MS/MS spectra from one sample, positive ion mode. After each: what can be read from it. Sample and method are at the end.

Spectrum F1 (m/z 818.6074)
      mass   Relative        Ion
   818.609      10000 C48H85NO7P+ (precursor)
   184.075       9160 C12H10NO+
   226.955       3938
   185.080       1395
   216.923       1095
   158.967       1089  CH4O7P+
   544.261       1036
   200.955        930
   242.942        830
   545.276        753
   410.857        712
   603.389        612
   135.009        600
   272.031        577 C10H11NO6P+
   228.950        571
   577.280        489
   800.568        483
   378.896        471
   205.125        465
   715.491        465
   270.980        459
   816.606        459
   274.877        453
   464.232        453
   184.984        447 C3H6O7P+
   378.871        435
   532.365        435
   198.013        406
   285.997        406
   175.148        400  C13H19+
   201.967        400
   353.241        400
   310.929        394
Result: Level 3: PC O-40:7 | C48H84NO7P | [M+H]+. Retention 9.1 min.

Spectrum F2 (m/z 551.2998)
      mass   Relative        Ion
   471.342      10000 C28H48NaO4+
   472.350       3091
   453.334       1555 C28H46NaO3+
   475.336       1100 C27H48NaO5+
   417.332        861
   473.345        725
   399.326        675
   454.345        562
   159.121        410  C9H19S+
   395.326        328
   418.334        308
   271.204        302
   253.193        278
   475.280        257
   455.341        249
   383.330        248
   459.342        233
   135.124        229
   227.191        219
   161.137        215
   489.350        212
   199.152        204
   145.103        204
   215.188        204
Result: C28H48NaO7S+; most likely C28H48O7S as [M+Na]+. No structure assigned. Likely class: Steroids and steroid derivatives. Retention 5.4 min.

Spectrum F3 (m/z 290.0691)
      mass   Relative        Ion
   137.064      10000 C5H13O2S+
   165.059       5176 C6H13O3S+
   109.072       1210
   166.064       1210
   138.069       1063
   126.025        966
   158.072        349
   108.021        330
   146.077        321
   167.065        262
   227.117        232
   205.075        220
   227.083        207
Result: Ion formula C11H16NO6S+; adduct and structure open. Retention 3.1 min.

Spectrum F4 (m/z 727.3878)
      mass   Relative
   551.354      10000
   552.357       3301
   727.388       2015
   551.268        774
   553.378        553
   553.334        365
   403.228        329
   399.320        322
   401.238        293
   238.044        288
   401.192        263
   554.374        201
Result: Level 4: C40H48F2N8O3 | [M+H]+. Retention 5.9 min.

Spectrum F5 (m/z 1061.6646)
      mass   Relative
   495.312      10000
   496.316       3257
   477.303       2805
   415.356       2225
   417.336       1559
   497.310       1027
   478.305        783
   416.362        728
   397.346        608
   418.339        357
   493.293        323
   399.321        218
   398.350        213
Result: Ion formula C56H101O14S2+; adduct and structure open. Another ion of the same compound would help confirm this. Retention 5.7 min.

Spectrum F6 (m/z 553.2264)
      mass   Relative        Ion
   359.183      10000 C21H27O5+
   377.193       8081 C21H29O6+
   299.164       7617 C19H23O3+
   177.094       6313
   281.153       6064 C19H21O2+
   141.023       5786
   341.175       5566 C21H25O4+
   323.164       3428 C21H23O3+
   311.159       3069
   295.169       2639 C20H23O2+
   378.197       2428
   360.187       2404
   293.151       2057 C20H21O2+
   159.088       1609
   263.142       1543 C19H19O+
   323.135       1536 C13H23O9+
   313.180       1509 C20H25O3+
   297.148       1492 C19H21O3+
   203.074       1384
   253.122       1357 C17H17O2+
   159.035       1355
   342.178       1265
   113.030       1229
   147.082       1226 C10H11O+
   253.157       1204 C18H21O+
   237.127       1194 C17H17O+
   173.103       1187
   300.164       1185
   277.163       1141 C13H25O6+
   137.064       1136
   187.077       1075
   149.102       1060
   269.147       1021
   239.142        994 C17H19O+
   305.152        975
   131.092        965
Result: Ion formula C27H37O12+; adduct and structure open. Retention 3.2 min.

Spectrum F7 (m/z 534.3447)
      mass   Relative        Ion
   401.341      10000 C24H49O2S+
   383.330       7861 C24H47OS+
   402.344       2759
   384.332       2522
   463.288       2487 C27H43O4S+
   365.320       1866 C24H45S+
   481.299       1560 C27H45O5S+
   464.284       1011 C26H42NO4S+
   159.120       1008  C9H19S+
   213.167        966 C13H25S+
   459.344        842
   275.238        768
   255.211        758
   161.136        756  C9H21S+
   231.177        708 C13H27OS+
   147.121        707  C8H19S+
   289.252        688 C20H33O+
   199.149        659  C15H19+
   355.195        650
   201.163        629  C15H21+
   173.137        623 C10H21S+
   145.106        611
   457.325        576
   119.093        574
   215.184        559 C13H27S+
   133.104        547  C7H17S+
   369.212        533
   257.227        531
   227.182        529 C14H27S+
   366.325        519
   105.078        512
   385.336        483
   235.210        481
   315.163        477 C16H27O4S+
   403.342        472 C23H47O5+
   135.122        442
Result: C27H52NO7S+; most likely C27H48O7S as [M+NH4]+. No structure assigned. Retention 5.2 min.

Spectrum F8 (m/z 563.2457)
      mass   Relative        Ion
   387.213      10000 C21H32NaO5+
   388.218       2234
   389.223       1168
   199.018        612
   563.246        480 C27H40NaO11+ (precursor)
Result: C27H40NaO11+; most likely C27H40O11 as [M+Na]+. No structure assigned. Retention 3.5 min.
Structure candidates for C27H40O11 [M+Na]+, most likely first: 0.16 Tetrahydroaldosterone-3-glucuronide, CC12CCC(OC3OC(C(=O)O)C(O)C(O)C3O)CC1CCC1C2C2CC3(C(O)O2)C(C(=O)CO)CCC13; 0.12 CC12CCC(O)CC1CCC1C2C(=O)CC2(C)C1CCC2(O)C(=O)COC1OC(C(=O)O)C(O)C(O)C1O; 0.72 something else

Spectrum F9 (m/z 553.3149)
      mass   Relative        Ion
   473.357      10000 C28H50NaO4+
   474.361       3489
   455.347       2881 C28H48NaO3+
   375.251       1764 C21H36NaO4+
   475.335       1536 C27H48NaO5+
   456.348        823
   376.254        671
   471.344        300
   437.338        292
   551.291        286
   476.349        277
Result: C28H50NaO7S+; most likely C28H50O7S as [M+Na]+. No structure assigned. Likely class: Steroids and steroid derivatives. Retention 5.7 min.

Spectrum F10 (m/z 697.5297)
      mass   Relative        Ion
   514.458      10000
   184.074       9043
   638.447       7593 C34H66NNaO6P+
   146.987       6909
   515.457       3865
   639.444       2593 C33H65N2NaO6P+
   516.470       1973
   697.526       1663 C37H75N2NaO6P+ (precursor)
   226.954       1416
   158.975        912
   638.376        912
   417.275        860
   146.959        831 C2N2O4P+
   164.988        803
   512.430        768
   638.334        757
   301.125        740
   492.479        694
   417.301        688
   185.084        613
   560.262        591
   302.147        585 C12H26NNaO4P+
   418.298        556
   301.092        545
   121.023        528
   189.128        482 C13H17O+
   561.288        482
   475.389        464
   474.471        453
    95.097        424
   419.286        424
   227.954        419
   559.348        407
   288.143        401
   474.430        396
   493.479        396
Result: Ion formula C37H75N2NaO6P+; adduct and structure open. Retention 7.9 min.

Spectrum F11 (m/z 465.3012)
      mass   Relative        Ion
   215.181      10000
   147.120       6826  C8H19S+
   201.168       6050 C12H25S+
   465.301       6006 C27H45O4S+ (precursor)
   189.166       5649 C11H25S+
   175.149       5615  C13H19+
   203.183       5488 C12H27S+
   161.137       5122  C9H21S+
   367.333       4971  C27H43+
   109.106       4441
   149.137       4231
   133.107       3711
   135.122       3523
   121.107       3433
   257.230       3274 C16H33S+
   107.091       2957
   243.211       2886  C18H27+
   119.091       2859
   383.226       2766 C21H35O4S+
   145.106       2627
   217.197       2310
   159.120       2294  C9H19S+
    95.091       2251
   187.151       2108 C11H23S+
   229.193       2075  C17H25+
   355.186       2062
   105.078       2026
   137.137       1953
   173.136       1857 C10H21S+
   131.090       1696  C7H15S+
   163.150       1626
   216.182       1620
   285.260       1490
   289.145       1484
   275.128       1438
   385.339       1349
Result: C27H45O4S+; most likely C27H48O6S as [M+H-2H2O]+. No structure assigned. Retention 6.1 min.
Structure candidates, most likely first: 0.10 CC(CCCC(C)C1CCC2C3C(O)CC4CC(O)CCC4(C)C3CCC12C)COS(=O)(=O)O as [M+H-2H2O]+ (in silico); 0.07 CC(C)=CCCC(C)C1CCC2C3CC=C4CC(OS(=O)(=O)O)CCC4(C)C3CCC12C as [M+H]+; 0.05 CC(C)C(CCC(C)C1CCC2C3C(O)CC4CC(O)CCC4(C)C3CCC12C)OS(=O)(=O)O as [M+H-2H2O]+; 0.78 something else

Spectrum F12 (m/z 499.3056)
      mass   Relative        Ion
   399.325      10000
   147.122       5874
   417.336       5791 C27H45O3+
   213.165       5376  C16H21+
   145.106       5166  C8H17S+
   463.287       4956 C27H43O4S+
   161.136       4431  C9H21S+
   159.122       4290  C9H19S+
   400.326       4065
   383.327       3398
   173.137       3254 C10H21S+
   227.181       3115
   255.209       2915  C19H27+
   231.175       2852
   365.315       2834
   107.089       2432
   199.150       2332 C12H23S+
   291.236       2319 C16H35O2S+
   133.106       2253
   305.244       2245
   109.109       2201
   315.165       2177 C16H27O4S+
   175.149       2175  C13H19+
   187.151       2075 C11H23S+
   418.339       2073
   201.166       1989 C12H25S+
   253.197       1896
   215.182       1783 C13H27S+
   121.106       1752
   241.197       1732
    95.093       1666
   149.135       1608
   464.294       1588
   189.164       1545  C14H21+
   135.119       1449
   214.171       1415
Result: Ion formula C27H47O6S+; adduct and structure open. Retention 5.3 min.

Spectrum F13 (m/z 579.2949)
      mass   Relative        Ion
   301.142      10000
   302.142       1395
   302.110       1381
   301.069       1098
   435.359        637
   124.073        574
   245.081        574 C14H13O4+
   303.136        567
   406.353        545
   331.174        517
   433.793        517
   160.082        510
    96.942        496
Result: Ion formula C32H44NaO8+; adduct and structure open. Retention 12.6 min.

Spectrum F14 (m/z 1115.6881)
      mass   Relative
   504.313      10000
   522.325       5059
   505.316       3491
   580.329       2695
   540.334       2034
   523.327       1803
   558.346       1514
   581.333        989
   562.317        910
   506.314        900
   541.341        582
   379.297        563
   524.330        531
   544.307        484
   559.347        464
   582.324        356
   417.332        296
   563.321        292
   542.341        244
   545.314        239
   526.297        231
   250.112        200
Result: Ion formula C58H103N2O14S2+; adduct and structure open. Likely class: Steroids and steroid derivatives. Retention 4.7 min.
Structure candidates for C29H51NO7S [2M+H]+, most likely first: 0.30 CC(CCCC(C)C1CCC2C3C(O)CC4CC(O)CCC4(C)C3CC(O)C12C)C(=O)NCCS(=O)(=O)O; 0.04 CC(CCCC(C)C1CCC2C3C(O)CC4CC(O)CC(O)C4(C)C3CCC12C)C(=O)NCCS(=O)(=O)O; 0.66 something else

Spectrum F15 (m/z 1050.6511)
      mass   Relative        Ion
   481.296      10000
   454.388       7690 C27H52NO4+
   401.340       6841 C27H45O2+
   417.334       6558 C27H45O3+
   534.344       5054
   459.344       4517 C29H47O4+
   482.300       3259
   463.287       2131
   383.331       2120
   402.344       2115
   539.298       2104
   455.390       1993
   418.339       1844
   535.348       1447
   399.325       1196
   506.326       1119
   483.297       1056
   436.374       1024 C27H50NO3+
   497.294        985
   464.291        730
   441.332        679 C29H45O3+
   384.333        656
   419.346        627
   536.346        565
   460.347        551
   507.326        450
   435.345        446 C27H47O4+
   400.326        375
   456.395        350
   953.679        344
   479.278        340
   499.307        328
   437.377        327
   365.321        311
   457.324        309
   498.297        306
Result: C54H100NO14S2+; most likely C27H48O7S as [2M+NH4]+. No structure assigned. Likely class: Steroids and steroid derivatives. Another ion of the same compound would help confirm this. Retention 5.1 min.

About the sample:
Source given for the study: animalia
Mass spectrometer: maXis
Preparation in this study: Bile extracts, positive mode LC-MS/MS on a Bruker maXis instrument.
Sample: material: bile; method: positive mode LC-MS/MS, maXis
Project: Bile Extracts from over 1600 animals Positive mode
Tags: Bile Acids, Animals, Bile Salts
